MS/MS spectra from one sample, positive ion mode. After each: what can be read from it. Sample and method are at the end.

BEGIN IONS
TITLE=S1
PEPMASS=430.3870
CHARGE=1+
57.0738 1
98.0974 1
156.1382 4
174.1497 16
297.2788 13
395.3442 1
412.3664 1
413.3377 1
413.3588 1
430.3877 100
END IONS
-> Ion formula C25H52NO4+; adduct and structure open. Likely class: Fatty Acyls. (p = 1.00). Retention time: 4.4 min.
Fragment ions: 98.0974 C6H12N+ | 156.1382 C9H18NO+ | 174.1497 C9H20NO2+ | 297.2788 C19H37O2+ (C6H15NO2 lost) | 430.3877 precursor

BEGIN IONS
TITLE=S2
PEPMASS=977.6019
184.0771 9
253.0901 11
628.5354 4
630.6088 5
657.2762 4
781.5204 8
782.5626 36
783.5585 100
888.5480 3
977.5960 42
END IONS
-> Unassigned. Retention time: 5.9 min.

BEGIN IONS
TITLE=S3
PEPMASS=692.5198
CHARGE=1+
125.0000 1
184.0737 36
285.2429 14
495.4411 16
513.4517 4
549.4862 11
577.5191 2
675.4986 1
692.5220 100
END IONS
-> Lipid: PC 29:0 (C37H74NO8P, [M+H]+). Only the total of carbons and double bonds is known. Retention time: 5.8 min.
Fragment ions: 184.0737 C5H15NO4P+ | 285.2429 C17H33O3+ | 495.4411 C31H59O4+ (C6H16NO4P lost) | 513.4517 C31H61O5+ (C6H14NO3P lost) | 549.4862 C35H65O4+ (C2H10NO4P lost) | 692.5220 precursor

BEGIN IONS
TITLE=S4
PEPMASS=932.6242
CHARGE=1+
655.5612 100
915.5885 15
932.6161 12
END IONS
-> Likely formula C49H87O13P ([M+NH4]+, ion C49H91NO13P+). Likely class: Glycerophospholipids. (p = 1.00). Retention time: 6.3 min.

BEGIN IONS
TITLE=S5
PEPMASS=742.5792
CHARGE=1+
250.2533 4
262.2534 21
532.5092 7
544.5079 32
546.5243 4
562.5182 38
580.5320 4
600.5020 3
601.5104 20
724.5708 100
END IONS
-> Likely formula C42H79NO9 ([M+H]+, ion C42H80NO9+). Likely class: Sphingolipids. (p = 0.99). Retention time: 6.2 min.
Fragment ions: 262.2534 C18H32N+ | 532.5092 C35H66NO2+ | 562.5182 C36H68NO3+ (C6H12O6 lost) | 724.5708 C42H78NO8+ (H2O lost)

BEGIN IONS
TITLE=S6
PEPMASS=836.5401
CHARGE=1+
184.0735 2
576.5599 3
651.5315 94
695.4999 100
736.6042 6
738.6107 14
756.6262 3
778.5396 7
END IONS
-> phosphatidylserine; PS 40:6; C46H78NO10P; [M+H]+. Retention time: 5.7 min.
Fragment ions: 695.4999 C40H72O7P+ (C6H7NO3 lost) | 778.5396 C44H77NO8P+ (C2H2O2 lost)

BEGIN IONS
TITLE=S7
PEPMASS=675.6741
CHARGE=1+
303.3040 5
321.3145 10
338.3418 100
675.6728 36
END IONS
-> Ion formula C44H87N2O2+; adduct and structure open. Likely class: Fatty Acyls. (p = 0.98). Retention time: 4.7 min.
Fragment ions: 303.3040 C22H39+ | 321.3145 C22H41O+ | 338.3418 C22H44NO+ | 675.6728 precursor

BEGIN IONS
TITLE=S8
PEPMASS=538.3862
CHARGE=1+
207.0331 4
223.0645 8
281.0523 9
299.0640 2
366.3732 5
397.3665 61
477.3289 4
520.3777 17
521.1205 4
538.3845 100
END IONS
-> lysophosphatidylethanolamine; LPE 22:0; C27H56NO7P; [M+H]+. Retention time: 4.5 min.
Fragment ions: 366.3732 C24H48NO+ (C3H9O6P lost) | 397.3665 C25H49O3+ (C2H8NO4P lost) | 520.3777 C27H55NO6P+ (H2O lost) | 538.3845 precursor

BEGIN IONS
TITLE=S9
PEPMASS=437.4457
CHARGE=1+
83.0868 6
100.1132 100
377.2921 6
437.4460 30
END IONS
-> Likely formula C28H56N2O ([M+H]+, ion C28H57N2O+). (p = 0.94). Retention time: 4.6 min.
Fragment ions: 83.0868 C6H11+ | 100.1132 C6H14N+ | 437.4460 precursor

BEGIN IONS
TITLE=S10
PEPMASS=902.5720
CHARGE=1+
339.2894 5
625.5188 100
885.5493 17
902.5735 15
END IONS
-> Likely formula C47H81O13P ([M+NH4]+, ion C47H85NO13P+). Likely class: Glycerophospholipids. (p = 1.00). Retention time: 5.3 min.
Fragment ions: 339.2894 C21H39O3+ | 885.5493 C47H82O13P+ (NH3 lost) | 902.5735 precursor

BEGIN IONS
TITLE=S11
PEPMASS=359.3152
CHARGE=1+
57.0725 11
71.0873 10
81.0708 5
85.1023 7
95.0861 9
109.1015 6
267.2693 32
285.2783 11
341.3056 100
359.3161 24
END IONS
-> C21H42O4, [M+H]+: MG 18:0 or an isomer (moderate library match). Belongs to monoacylglycerol. Retention time: 3.7 min.
Fragment ions: 81.0708 C6H9+ | 85.1023 C6H13+ | 95.0861 C7H11+ | 109.1015 C8H13+ | 267.2693 C18H35O+ (C3H8O3 lost) | 285.2783 C18H37O2+ (C3H6O2 lost) | 341.3056 C21H41O3+ (H2O lost) | 359.3161 precursor

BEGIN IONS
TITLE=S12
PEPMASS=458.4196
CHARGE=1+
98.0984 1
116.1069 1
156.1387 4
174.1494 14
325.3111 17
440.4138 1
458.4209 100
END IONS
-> Likely formula C27H55NO4 ([M+H]+, ion C27H56NO4+). Likely class: Fatty Acyls. (p = 0.94). Retention time: 5.2 min.
Fragment ions: 156.1387 C9H18NO+ | 174.1494 C9H20NO2+ | 325.3111 C21H41O2+ (C6H15NO2 lost) | 440.4138 C27H54NO3+ (H2O lost) | 458.4209 precursor
Chance of each structure for C27H55NO4 [M+H]+: CCCCCCCCCCCCCCCCCC(=O)OC(C)CN(CC(C)O)CC(C)O (in silico) 0.10 | none of these 0.90

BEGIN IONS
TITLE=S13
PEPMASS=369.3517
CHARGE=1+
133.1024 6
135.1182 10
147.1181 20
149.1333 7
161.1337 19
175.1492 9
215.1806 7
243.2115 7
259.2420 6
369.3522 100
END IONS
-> Ion formula C27H45+; adduct and structure open. Likely class: Steroids and steroid derivatives. Possibly formed in the source. (p = 1.00). Retention time: 6.0 min.
Fragment ions: 133.1024 C10H13+ | 135.1182 C10H15+ | 147.1181 C11H15+ | 149.1333 C11H17+ | 161.1337 C12H17+ | 175.1492 C13H19+ (C14H26 lost) | 215.1806 C16H23+ (C11H22 lost) | 243.2115 C18H27+ (C9H18 lost) | 259.2420 C19H31+ (C8H14 lost) | 369.3522 precursor

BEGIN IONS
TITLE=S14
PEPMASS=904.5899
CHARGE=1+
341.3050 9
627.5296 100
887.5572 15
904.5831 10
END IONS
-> Likely formula C47H83O13P ([M+NH4]+, ion C47H87NO13P+). Likely class: Glycerophospholipids. (p = 0.99). Retention time: 5.9 min.
Fragment ions: 341.3050 C21H41O3+ | 904.5831 precursor

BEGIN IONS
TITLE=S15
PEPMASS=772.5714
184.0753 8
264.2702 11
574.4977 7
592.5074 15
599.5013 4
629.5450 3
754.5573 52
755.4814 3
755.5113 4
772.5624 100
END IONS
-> No confident match or formula. Retention time: 5.8 min.

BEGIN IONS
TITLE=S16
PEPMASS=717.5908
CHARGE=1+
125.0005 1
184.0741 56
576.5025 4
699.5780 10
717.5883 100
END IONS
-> [M+H]+ of SM 35:1;O2, C40H81N2O6P (rule-based lipid annotation). Retention time: 5.9 min.
Fragment ions: 184.0741 C5H15NO4P+ | 699.5780 C40H80N2O5P+ (H2O lost) | 717.5883 precursor

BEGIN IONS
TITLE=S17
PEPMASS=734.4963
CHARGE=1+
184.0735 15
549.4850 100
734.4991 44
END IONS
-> [M+H]+ of PS 32:1, C38H72NO10P (rule-based lipid annotation). Retention time: 5.2 min.

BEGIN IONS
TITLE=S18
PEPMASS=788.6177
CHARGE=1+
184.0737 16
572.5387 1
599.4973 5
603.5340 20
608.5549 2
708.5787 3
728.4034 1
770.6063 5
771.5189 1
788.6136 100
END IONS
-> Lipid: PC 36:1 (C44H86NO8P, [M+H]+). Retention time: 5.2 min.
Fragment ions: 184.0737 C5H15NO4P+ | 603.5340 C39H71O4+ (C5H16NO4P lost) | 770.6063 C44H85NO7P+ (H2O lost) | 788.6136 precursor

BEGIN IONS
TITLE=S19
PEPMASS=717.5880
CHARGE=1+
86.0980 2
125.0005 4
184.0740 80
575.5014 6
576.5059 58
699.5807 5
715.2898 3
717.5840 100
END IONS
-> sphingomyelin; SM 35:1;O2; C40H81N2O6P; [M+H]+. Retention time: 6.4 min.
Fragment ions: 125.0005 C2H6O4P+ | 184.0740 C5H15NO4P+ | 699.5807 C40H80N2O5P+ (H2O lost)

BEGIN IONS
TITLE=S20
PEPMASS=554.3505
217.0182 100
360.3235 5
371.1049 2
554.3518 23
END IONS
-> No confident match or formula. Retention time: 4.6 min.

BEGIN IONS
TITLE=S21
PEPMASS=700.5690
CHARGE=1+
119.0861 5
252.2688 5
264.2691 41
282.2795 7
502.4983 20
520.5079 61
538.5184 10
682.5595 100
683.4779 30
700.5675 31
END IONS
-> hexosylceramide; HexCer 18:1;O2/16:0; C40H77NO8; [M+H]+. Retention time: 6.2 min.
Fragment ions: 119.0861 C9H11+ | 252.2688 C17H34N+ | 264.2691 C18H34N+ | 282.2795 C18H36NO+ | 502.4983 C34H64NO+ (C6H14O7 lost) | 520.5079 C34H66NO2+ (C6H12O6 lost) | 538.5184 C34H68NO3+ (C6H10O5 lost) | 682.5595 C40H76NO7+ (H2O lost) | 700.5675 precursor

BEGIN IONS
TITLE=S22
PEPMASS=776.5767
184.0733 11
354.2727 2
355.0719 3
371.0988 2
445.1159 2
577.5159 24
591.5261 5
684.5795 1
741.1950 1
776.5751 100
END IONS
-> No annotation. Retention time: 5.8 min.

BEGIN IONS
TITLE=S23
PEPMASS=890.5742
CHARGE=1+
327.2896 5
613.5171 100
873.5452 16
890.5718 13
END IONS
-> Likely formula C46H81O13P ([M+NH4]+, ion C46H85NO13P+). Likely class: Glycerophospholipids. (p = 0.99). Retention time: 5.6 min.
Fragment ions: 327.2896 C20H39O3+ | 873.5452 C46H82O13P+ (NH3 lost) | 890.5718 precursor

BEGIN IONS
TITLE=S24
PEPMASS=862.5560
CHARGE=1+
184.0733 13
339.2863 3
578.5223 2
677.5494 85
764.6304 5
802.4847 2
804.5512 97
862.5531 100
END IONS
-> [M+H]+ of PS 42:7, C48H80NO10P (rule-based lipid annotation). Retention time: 5.8 min.
Fragment ions: 804.5512 C46H79NO8P+ (C2H2O2 lost) | 862.5531 precursor

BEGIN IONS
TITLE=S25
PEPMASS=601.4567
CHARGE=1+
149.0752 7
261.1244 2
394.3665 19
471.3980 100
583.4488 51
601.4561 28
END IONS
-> Ion formula C33H65N2O5S+; adduct and structure open. Likely class: Fatty Acyls. (p = 0.99). Retention time: 5.9 min.
Fragment ions: 149.0752 C5H13N2OS+ | 394.3665 C25H48NO2+ | 583.4488 C33H63N2O4S+ (H2O lost) | 601.4561 precursor

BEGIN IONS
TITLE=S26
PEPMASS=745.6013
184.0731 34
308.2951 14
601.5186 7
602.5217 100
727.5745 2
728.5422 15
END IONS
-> Not annotated. Retention time: 5.9 min.

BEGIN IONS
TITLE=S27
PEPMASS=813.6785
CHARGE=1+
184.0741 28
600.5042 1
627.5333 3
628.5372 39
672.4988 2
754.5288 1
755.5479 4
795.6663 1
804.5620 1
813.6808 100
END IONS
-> Fragments are those of a sphingomyelin. Mass fits SM 42:2;O2, C47H93N2O6P, as [M+H]+. Retention time: 5.8 min.
Fragment ions: 184.0741 C5H15NO4P+ | 813.6808 precursor

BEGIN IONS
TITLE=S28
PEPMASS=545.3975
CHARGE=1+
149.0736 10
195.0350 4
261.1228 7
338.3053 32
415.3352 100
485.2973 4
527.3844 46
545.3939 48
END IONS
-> Likely formula C29H56N2O5S ([M+H]+, ion C29H57N2O5S+). Likely class: Fatty Acyls. (p = 0.94). Retention time: 4.2 min.
Fragment ions: 338.3053 C21H40NO2+ | 545.3939 precursor
Chance of each structure for C29H56N2O5S [M+H]+: CCCCCCCCCCCCCCCCCC(=O)SCCNC(=O)CCNC(=O)C(O)C(C)(C)CO (in silico) 0.17 | none of these 0.83

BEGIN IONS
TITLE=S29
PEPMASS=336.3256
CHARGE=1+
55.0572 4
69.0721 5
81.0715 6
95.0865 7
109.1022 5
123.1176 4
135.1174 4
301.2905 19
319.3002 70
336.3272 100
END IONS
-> Ion formula C22H42NO+; adduct and structure open. (p = 0.99). Retention time: 4.0 min.
Fragment ions: 95.0865 C7H11+ | 109.1022 C8H13+ | 123.1176 C9H15+ | 135.1174 C10H15+ | 301.2905 C22H37+ (H2O + NH3 lost) | 319.3002 C22H39O+ (NH3 lost) | 336.3272 precursor

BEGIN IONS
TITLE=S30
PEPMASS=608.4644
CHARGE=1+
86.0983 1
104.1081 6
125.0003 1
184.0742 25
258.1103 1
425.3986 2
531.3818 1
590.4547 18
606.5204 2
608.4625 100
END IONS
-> lysophosphatidylcholine; LPC 24:0; C32H66NO7P; [M+H]+. Retention time: 5.4 min.
Fragment ions: 104.1081 C5H14NO+ | 125.0003 C2H6O4P+ | 184.0742 C5H15NO4P+ | 258.1103 C8H21NO6P+ | 425.3986 C27H53O3+ (C5H14NO4P lost) | 590.4547 C32H65NO6P+ (H2O lost) | 608.4625 precursor

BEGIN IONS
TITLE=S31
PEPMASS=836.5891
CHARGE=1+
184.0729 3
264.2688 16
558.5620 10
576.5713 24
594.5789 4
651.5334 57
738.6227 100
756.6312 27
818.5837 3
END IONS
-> Lipid SHexCer 38:1;O2 (C44H85NO11S, [M+H]+); chains and positions are not fixed. (p = 0.97). Retention time: 6.2 min.
Fragment ions: 264.2688 C18H34N+ | 558.5620 C38H72NO+ | 576.5713 C38H74NO2+ | 651.5334 C43H71O4+ (CH15NO7S lost) | 738.6227 C44H84NO7+ (H2O4S lost)

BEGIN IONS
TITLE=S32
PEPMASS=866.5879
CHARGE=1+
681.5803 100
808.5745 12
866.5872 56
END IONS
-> Lipid: PS 42:5 (C48H84NO10P, [M+H]+). Retention time: 6.4 min.

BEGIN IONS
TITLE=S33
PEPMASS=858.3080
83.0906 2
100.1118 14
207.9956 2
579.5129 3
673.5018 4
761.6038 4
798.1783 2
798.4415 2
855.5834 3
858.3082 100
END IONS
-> No annotation. Retention time: 5.6 min.

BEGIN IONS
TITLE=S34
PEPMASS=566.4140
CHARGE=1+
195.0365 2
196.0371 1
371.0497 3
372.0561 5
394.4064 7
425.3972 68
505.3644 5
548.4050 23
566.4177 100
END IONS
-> Lipid: LPE 24:0 (C29H60NO7P, [M+H]+). Retention time: 5.4 min.
Fragment ions: 394.4064 C26H52NO+ (C3H9O6P lost) | 425.3972 C27H53O3+ (C2H8NO4P lost) | 505.3644 C27H54O6P+ (C2H7NO lost) | 566.4177 precursor

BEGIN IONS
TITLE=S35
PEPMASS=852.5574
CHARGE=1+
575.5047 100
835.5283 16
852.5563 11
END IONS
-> Likely formula C43H79O13P ([M+NH4]+, ion C43H83NO13P+). Likely class: Glycerophospholipids. (p = 0.97). Retention time: 5.3 min.
Fragment ions: 575.5047 C37H67O4+ | 852.5563 precursor

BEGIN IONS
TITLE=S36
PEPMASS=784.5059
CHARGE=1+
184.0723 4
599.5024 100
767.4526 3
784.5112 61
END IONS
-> phosphatidylserine; PS 36:4; C42H74NO10P; [M+H]+. Retention time: 5.1 min.
Fragment ions: 599.5024 C39H67O4+ (C3H8NO6P lost) | 784.5112 precursor

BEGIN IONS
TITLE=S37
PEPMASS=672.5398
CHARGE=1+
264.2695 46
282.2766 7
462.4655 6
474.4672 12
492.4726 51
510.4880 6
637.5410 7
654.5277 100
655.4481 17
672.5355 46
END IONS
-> Lipid: HexCer 18:1;O2/14:0 (C38H73NO8, [M+H]+). Retention time: 5.6 min.
Fragment ions: 264.2695 C18H34N+ | 462.4655 C31H60NO+ | 474.4672 C32H60NO+ (C6H14O7 lost) | 492.4726 C36H60+• | 510.4880 C32H64NO3+ (C6H10O5 lost) | 654.5277 C38H72NO7+ (H2O lost) | 672.5355 precursor

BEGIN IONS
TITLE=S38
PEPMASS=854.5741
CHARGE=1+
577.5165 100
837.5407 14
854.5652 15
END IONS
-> Likely formula C43H81O13P ([M+NH4]+, ion C43H85NO13P+). Likely class: Glycerophospholipids. (p = 1.00). Retention time: 5.7 min.

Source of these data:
Organism or sample type: Mus musculus
Time: 36 weeks of age
Material: sciatic nerve
Strain: BTBR
Method: QTOF positive mode
Treatment: control diet
Genotype: wild type
Project: Metabolomics Workbench ST000780 - GNPS - High fat diet and sciatic nerves functions
